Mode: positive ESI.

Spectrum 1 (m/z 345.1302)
strong:
148.0393 [C8H6NO2+]	166.0499 [C8H8NO3+]
medium:
164.0342	120.0444 [C7H6NO+]	149.0429
weak:
165.0377	85.0285 [C4H5O2+]
Which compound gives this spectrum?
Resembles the [M+NH4]+ spectrum of 3-[4-[(2S,3R,4S,5S,6R)-3,4,5-trihydroxy-6-(hydroxymethyl)oxan-2-yl]oxyphenyl]prop-2-enoic acid (O=C(O)C=Cc1ccc(OC2OC(CO)C(O)C(O)C2O)cc1, m/z 344.1340); the precursor differs by +N -CH. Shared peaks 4, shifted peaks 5. So [M+NH4]+ of C14H17NO8. The scaffold is a hypothesis. RT = 100 s

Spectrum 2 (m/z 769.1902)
strong:
185.0420 [C6H10NaO5+]	396.0900 [C15H19NNaO10+]	231.0475 [C7H12NaO7+]
medium:
397.0933	203.0524 [C6H12NaO6+]	186.0454	232.0508	216.0267 [C9H7NNaO4+]
weak:
379.0872	465.0720 [C13H21O18+]
Annotation?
Composition C30H38N2NaO20+; not identified further. RT = 119 s

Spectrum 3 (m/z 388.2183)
strong:
209.1385 [C9H21O5+]	103.0755 [C5H11O2+]	89.0599 [C4H9O2+]
medium:
133.0860 [C6H13O3+]	182.0449 [C8H8NO4+]	210.0430	154.0504 [C7H8NO3+]	85.0292 [C4H5O2+]	210.1443	211.0744
weak:
348.0721	147.1031
Annotation?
Composition C15H34NO10+; not identified further. Class: Organooxygen compounds. RT = 71 s

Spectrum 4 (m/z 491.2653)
strong:
491.2651 [C28H35N4O4+ (precursor)]	462.2386 [C27H32N3O4+ (CH3N lost)]	265.0856 [C17H13O3+]
medium:
110.0964 [C7H12N+]	84.0809 [C5H10N+]	98.0964 [C6H12N+]	198.1599 [C10H20N3O+]	463.2417	155.1178 [C8H15N2O+]	474.2395 [C28H32N3O4+ (NH3 lost)]	266.0889	119.0491 [C8H7O+]	475.2410
weak:
120.0574	153.1023 [C8H13N2O+]	322.1428	334.1066 [C20H16NO4+]	348.1225 [C21H18NO4+]	473.2536 [C28H33N4O3+ (H2O lost)]	308.0951	448.2238 [C26H30N3O4+ (C2H5N lost)]	111.0999
Identity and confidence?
C28H35N4O4+; most likely C28H34N4O4 as [M+H]+. No structure assigned. RT = 111 s

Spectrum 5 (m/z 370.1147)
strong:
162.0549 [C9H8NO2+]	208.0605 [C10H10NO4+]	190.0499 [C10H8NO3+]
medium:
85.0285 [C4H5O2+]	163.0582	209.0636	97.0293 [C5H5O2+]	124.0882
weak:
127.0405	352.0718
Identity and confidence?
C16H20NO9+; most likely C16H19NO9 as [M+H]+. No structure assigned. Class: Indoles and derivatives. RT = 87 s.
Ranked candidates for C16H19NO9 [M+H]+: 0.15 7-hydroxy-2-oxindole-3-acetic acid beta-glucoside, O=C(O)CC1C(=O)Nc2c(OC3OC(CO)C(O)C(O)C3O)cccc21; 0.85 not listed

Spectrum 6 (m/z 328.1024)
strong:
148.0393 [C8H6NO2+]	166.0500 [C8H8NO3+]
medium:
120.0444 [C7H6NO+]	149.0428	147.0441 [C9H7O2+]
Annotation?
C14H18NO8+; most likely C14H17NO8 as [M+H]+. No structure assigned. RT = 102 s.
Ranked candidates for C14H17NO8 [M+H]+: 0.37 HBOA + O-Hex, O=C1Nc2ccccc2OC1OC1OC(CO)C(O)C(O)C1O; 0.11 O=C1Oc2ccccc2NC1OC1OC(CO)C(O)C(O)C1O; 0.52 not listed

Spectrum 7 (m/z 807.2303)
strong:
224.0554 [C10H10NO5+]	196.0603 [C9H10NO4+]
medium:
242.0657 [C10H12NO6+]	225.0591	181.0368 [C8H7NO4+•]	197.0638	153.0543 [C8H9O3+]	137.0471
Which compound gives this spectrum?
Composition C32H43N2O22+; not identified further. Class: Organooxygen compounds. RT = 121 s.
Ranked candidates for C16H21NO11 [2M+H]+: 0.30 COc1ccc2c(c1OC)OC(OC1OC(CO)C(O)C(O)C1O)C(=O)N2O; 0.70 not listed

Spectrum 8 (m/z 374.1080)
strong:
166.0499 [C8H8NO3+]	194.0447 [C9H8NO4+]
medium:
195.0482	167.0533	110.0600 [C6H8NO+]	212.0553 [C9H10NO5+]	138.0549 [C7H8NO2+]	95.0491 [C6H7O+]	123.0440
weak:
122.0599 [C7H8NO+]
Annotation?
[M+H]+ of C15H19NO10. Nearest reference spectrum DIMBOA + O-Hex, COc1ccc2c(c1)OC(OC1OC(CO)C(O)C(O)C1O)C(=O)N2O; the fit is partial, so an isomer is as likely. (Organic oxygen compounds > Organooxygen compounds). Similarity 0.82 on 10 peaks. RT = 119 s

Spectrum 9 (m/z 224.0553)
strong:
224.0553 [C10H10NO5+ (precursor)]	196.0603 [C9H10NO4+ (CO lost)]	179.0576 [C9H9NO3+•]	137.0471 [C7H7NO2+•]
medium:
166.0134 [C7H4NO4+ (C3H6O lost)]	181.0367 [C8H7NO4+•]	138.0553 [C7H8NO2+ (C3H2O3 lost)]	180.0291 [C8H6NO4+ (C2H4O lost)]	123.0440 [C7H7O2+]	164.0341 [C8H6NO3+ (C2H4O2 lost)]	110.0362 [C6H6O2+•]	125.0597 [C7H9O2+ (C3HNO3 lost)]	136.0393 [C7H6NO2+ (C3H4O3 lost)]	153.0421 [C7H7NO3+•]	197.0638	153.0547 [C8H9O3+ (C2HNO2 lost)]	125.0472	180.0610
weak:
165.0420	148.0392 [C8H6NO2+ (C2H4O3 lost)]	207.0510	108.0444 [C6H6NO+]
Identity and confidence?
Composition C10H10NO5+; not identified further. Possibly formed in the source. RT = 118 s

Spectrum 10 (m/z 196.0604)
strong:
178.0496 [C9H8NO3+ (H2O lost)]	150.0548 [C8H8NO2+ (CH2O2 lost)]
medium:
179.0530	151.0583
weak:
122.0599 [C7H8NO+ (C2H2O3 lost)]
Which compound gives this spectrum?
Composition C9H10NO4+; not identified further. RT = 116 s

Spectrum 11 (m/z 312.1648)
strong:
85.0285 [C4H5O2+]	145.0495 [C6H9O4+]	127.0405	97.0285 [C5H5O2+]
medium:
87.0805 [C5H11O+]	181.0860 [C10H13O3+]	151.0410	91.0398 [C3H7O3+]	266.9150	288.9317	248.9040	109.0294 [C6H5O2+]	150.0571	163.0616	84.9604
weak:
192.9137
Which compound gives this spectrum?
C12H26NO8+; most likely C12H22O8 as [M+NH4]+. No structure assigned. RT = 91 s

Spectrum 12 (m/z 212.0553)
strong:
166.0498 [C8H8NO3+ (CH2O2 lost)]	194.0446 [C9H8NO4+ (H2O lost)]	110.0600 [C6H8NO+]
medium:
95.0491 [C6H7O+]	123.0439 [C7H7O2+ (C2H3NO3 lost)]	138.0549 [C7H8NO2+ (C2H2O3 lost)]	167.0533	122.0599 [C7H8NO+ (C2H2O4 lost)]	195.0482	151.0264	149.0471
Best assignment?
Composition C9H10NO5+; not identified further. Class: Benzoxazines. RT = 123 s

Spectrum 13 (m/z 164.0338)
strong:
164.0339 [C8H6NO3+ (precursor)]	80.0496 [C5H6N+ (C3O3 lost)]	136.0392 [C7H6NO2+ (CO lost)]
medium:
135.0440	145.0284	108.0444 [C6H6NO+ (C2O2 lost)]	117.0334	147.0440	89.0386 [C7H5+ (CHNO3 lost)]	148.0391	120.0444 [C7H6NO+ (CO2 lost)]
weak:
81.0529	137.0426	102.0549	111.0440
Which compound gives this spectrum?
Composition C8H6NO3+; not identified further. RT = 102 s.
Ranked candidates for C8H5NO3 [M+H]+: 0.15 O=c1[nH]c2ccccc2oc1=O; 0.04 O=C1Oc2ccccc2C1=NO (in silico); 0.81 not listed

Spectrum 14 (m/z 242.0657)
strong:
224.0553 [C10H10NO5+ (H2O lost)]	196.0603 [C9H10NO4+ (CH2O2 lost)]	181.0368 [C8H7NO4+•]	137.0471 [C7H7NO2+•]
medium:
153.0546 [C8H9O3+ (C2H3NO3 lost)]	179.0576 [C9H9NO3+•]	225.0591	166.0134 [C7H4NO4+ (C3H8O2 lost)]	125.0596 [C7H9O2+]	123.0440 [C7H7O2+]	197.0637	110.0362	136.0393 [C7H6NO2+]	164.0341 [C8H6NO3+ (C2H6O3 lost)]	153.0419	180.0291 [C8H6NO4+ (C2H6O2 lost)]	165.0420	152.0706 [C8H10NO2+ (C2H2O4 lost)]	168.0654 [C8H10NO3+ (C2H2O3 lost)]
weak:
182.0403	138.0502
Best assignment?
Composition C10H12NO6+; not identified further. RT = 119 s

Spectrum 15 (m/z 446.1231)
strong:
171.0110 [C7H7O3S+]
medium:
197.0269 [C9H9O3S+]	179.0161 [C9H7O2S+]	172.0143	317.0799 [C12H17N2O6S+]	130.0499 [C5H8NO3+]	300.0531 [C12H14NO6S+]	371.0911 [C15H19N2O7S+ (C2H5NO2 lost)]
weak:
129.0673	84.0447 [C4H6NO+]	143.0179 [C2H7O7+]
What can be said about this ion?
C17H24N3O9S+; most likely C17H23N3O9S as [M+H]+. No structure assigned. Class: Carboxylic acids and derivatives. RT = 90 s.
Ranked candidates for C17H23N3O9S [M+H]+: 0.07 COc1cc(O)cc(SCC(NC(=O)CCC(N)C(=O)O)C(=O)NCC(=O)O)c1O; 0.04 Cc1c(O)cc(O)c(O)c1SCC(NC(=O)CCC(N)C(=O)O)C(=O)NCC(=O)O (in silico); 0.04 Cc1cc(O)c(O)c(O)c1SCC(NC(=O)CCC(N)C(=O)O)C(=O)NCC(=O)O (in silico); 0.03 Cc1c(SCC(NC(=O)CCC(N)C(=O)O)C(=O)NCC(=O)O)cc(O)c(O)c1O (in silico); 0.82 not listed

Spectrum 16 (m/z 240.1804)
strong:
103.0753 [C5H11O2+ (*CCOCCOC)]
medium:
147.1015 [C7H15O3+ (*CCOCCOCCOC)]	224.0553	196.0603	223.1540 [C10H23O5+ (NH3 lost)]	104.0786	181.0368	137.0471
What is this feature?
Best structure, with high confidence: Tetraglyme, COCCOCCOCCOCCOC (C10H22O5, [M+NH4]+). Class: Organooxygen compounds. RT = 118 s.
Ranked candidates for C10H22O5 [M+NH4]+: 0.98 Tetraglyme, COCCOCCOCCOCCOC; 0.02 not listed

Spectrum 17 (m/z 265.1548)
strong:
177.0547 [C10H9O3+ feruloyl acylium]
medium:
265.1588	145.0284 [C9H5O2+]	178.0586	248.1283 [C14H18NO3+ (NH3 lost)]	166.0498
weak:
89.1075 [C4H13N2+ (*NCCCCN)]
Annotation?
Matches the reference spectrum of Feruloylputrescine. Formula C14H20N2O3, ion [M+H]+, structure COc1cc(C=CC(=O)NCCCCN)ccc1O. Class: Cinnamic acids and derivatives. RT = 99 s

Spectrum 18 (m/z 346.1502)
strong:
85.0285 [C4H5O2+]	107.0491 [C7H7O+]	145.0495 [C6H9O4+]	149.0597 [C9H9O2+]	127.0389 [C6H7O3+]	97.0285 [C5H5O2+]
medium:
180.0864 [C6H14NO5+]	167.0706 [C9H11O3+]	215.0706 [C13H11O3+]	109.0283 [C6H5O2+]	233.0842	304.1292	91.0398 [C3H7O3+]	86.0973	184.0991	99.0448 [C5H7O2+]	173.0620	102.0926	86.0324
weak:
130.0868	108.0526
What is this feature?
Composition C15H24NO8+; not identified further. Class: Organooxygen compounds. RT = 88 s

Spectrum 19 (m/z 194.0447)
strong:
166.0498 [C8H8NO3+ (CO lost)]	194.0447 [C9H8NO4+ (precursor)]	110.0600 [C6H8NO+ (C3O3 lost)]
medium:
95.0491 [C6H7O+ (C3HNO3 lost)]	138.0549 [C7H8NO2+ (C2O2 lost)]	149.0471 [C8H7NO2+•]	167.0533	122.0600 [C7H8NO+ (C2O3 lost)]	151.0263	123.0440 [C7H7O2+ (C2HNO2 lost)]
weak:
177.0547	95.0365	178.0493	153.0545
What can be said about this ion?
Composition C9H8NO4+; not identified further. RT = 123 s

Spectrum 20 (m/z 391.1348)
strong:
194.0447 [C9H8NO4+]	166.0498 [C8H8NO3+]
medium:
212.0552 [C9H10NO5+]	195.0482	167.0533	110.0600 [C6H8NO+]	138.0548 [C7H8NO2+]	85.0284 [C4H5O2+]
weak:
123.0439 [C7H7O2+]	154.0498 [C7H8NO3+]
What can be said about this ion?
[M+NH4]+ of C15H19NO10: DIMBOA + O-Hex, COc1ccc2c(c1)OC(OC1OC(CO)C(O)C(O)C1O)C(=O)N2O, or an isomer much like it. Class: Organooxygen compounds. RT = 118 s.
Ranked candidates for C15H19NO10 [M+NH4]+: 0.90 DIMBOA + O-Hex, COc1ccc2c(c1)OC(OC1OC(CO)C(O)C(O)C1O)C(=O)N2O; 0.10 not listed

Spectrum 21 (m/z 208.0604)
strong:
166.0499 [C8H8NO3+ (C2H2O lost)]	178.0498 [C9H8NO3+ (CH2O lost)]	180.0654 [C9H10NO3+ (CO lost)]
medium:
167.0534	208.0603 [C10H10NO4+ (precursor)]	150.0549 [C8H8NO2+ (C2H2O2 lost)]	193.0368	182.0811	137.0471	122.0600 [C7H8NO+ (C3H2O3 lost)]	165.0421
weak:
163.0264
Which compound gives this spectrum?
Composition C10H10NO4+; not identified further. RT = 117 s

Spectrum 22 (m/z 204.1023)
strong:
188.0706 [C11H10NO2+ (CH4 lost)]	146.0601 [C9H8NO+ (C3H6O lost)]	204.1021 [C12H14NO2+ (precursor)]	147.0442 [C9H7O2+ (C3H7N lost)]
medium:
132.0444 [C8H6NO+ (C4H8O lost)]	150.0551 [C8H8NO2+ (C4H6 lost)]	144.0809 [C10H10N+ (C2H4O2 lost)]	159.0918	118.0652 [C8H8N+ (C4H6O2 lost)]	97.0285 [C5H5O2+]	189.0740	194.0128
weak:
132.0807 [C9H10N+ (C3H4O2 lost)]	85.0285 [C4H5O2+]
What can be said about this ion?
Composition C12H14NO2+; not identified further. RT = 70 s.
Ranked candidates for C12H13NO2 [M+H]+: 0.45 N-cyclopropyl-3-(4-hydroxyphenyl)prop-2-enamide, O=C(C=Cc1ccc(O)cc1)NC1CC1; 0.05 4-(5-hydroxy-1H-indol-3-yl)butan-2-one, CC(=O)CCc1c[nH]c2ccc(O)cc12; 0.05 3-(4-hydroxyphenyl)-N-prop-2-enylprop-2-enamide, C=CCNC(=O)C=Cc1ccc(O)cc1; 0.45 not listed

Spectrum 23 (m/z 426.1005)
strong:
185.0420 [C6H10NaO5+]	231.0474 [C7H12NaO7+]	191.0552 [C7H11O6+]
medium:
426.1007 [C16H21NNaO11+ (precursor)]	203.0524 [C6H12NaO6+]	186.0457	169.0471 [C6H10NaO4+]	246.0374 [C10H9NNaO5+]
weak:
409.0978	232.0507
Identity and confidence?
C16H21NNaO11+; most likely C16H21NO11 as [M+Na]+. No structure assigned. Class: Organooxygen compounds. RT = 120 s.
Ranked candidates for C16H21NO11 [M+Na]+: 0.46 COc1ccc2c(c1OC)OC(OC1OC(CO)C(O)C(O)C1O)C(=O)N2O; 0.05 COc1ccc2c(c1)OC(O)(C1(O)C(O)OC(CO)C(O)C1O)C(=O)N2OC; 0.04 COc1cc2c(cc1OC)N(O)C(=O)C(OC1OC(CO)C(O)C(O)C1O)O2 (in silico); 0.04 COc1c(CO)ccc2c1OC(OC1OC(CO)C(O)C(O)C1O)C(=O)N2O; 0.41 not listed

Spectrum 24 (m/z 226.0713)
strong:
138.0549 [C7H8NO2+ (C3H4O3 lost)]	86.0965	210.0397 [C9H8NO5+ (CH4 lost)]	170.0810 [C8H12NO3+ (C2O2 lost)]	182.0451 [C8H8NO4+ (C2H4O lost)]	110.0601 [C6H8NO+]	166.0497 [C8H8NO3+ (C2H4O2 lost)]	111.0441 [C6H7O2+]	226.0715 [C10H12NO5+ (precursor)]	167.0361	203.0294	163.9425	165.0422 [C8H7NO3+•]
medium:
90.9766	154.0504 [C7H8NO3+ (C3H4O2 lost)]	150.0188 [C7H4NO3+ (C3H8O2 lost)]	208.0604 [C10H10NO4+ (H2O lost)]	194.0444 [C9H8NO4+ (CH4O lost)]	162.0095	184.0412	84.9606	114.0562
What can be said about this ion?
Composition C10H12NO5+; not identified further. RT = 88 s

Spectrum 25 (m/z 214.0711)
strong:
140.0706 [C7H10NO2+ (C2H2O3 lost)]	139.0628 [C7H9NO2+•]	196.0603 [C9H10NO4+ (H2O lost)]	178.0497 [C9H8NO3+ (2 H2O lost)]	123.0440 [C7H7O2+ (C2H5NO3 lost)]
medium:
150.0549 [C8H8NO2+ (CH2O2 + H2O lost)]	168.0655 [C8H10NO3+ (CH2O2 lost)]	122.0600 [C7H8NO+ (C2H4O4 lost)]	157.0281	141.0742	95.0492 [C6H7O+]	179.0556	197.0665
weak:
84.9607	176.9409	108.0454	102.0561
Best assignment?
C9H12NO5+; most likely C9H11NO5 as [M+H]+. No structure assigned. RT = 89 s

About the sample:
Species: Zea mays with Bacillus subtilis
Mass spectrometer: Q-Exactive
Preparation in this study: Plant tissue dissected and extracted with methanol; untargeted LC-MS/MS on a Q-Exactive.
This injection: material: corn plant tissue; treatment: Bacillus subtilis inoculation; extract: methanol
Project: Corn-Bacillus Interaction V
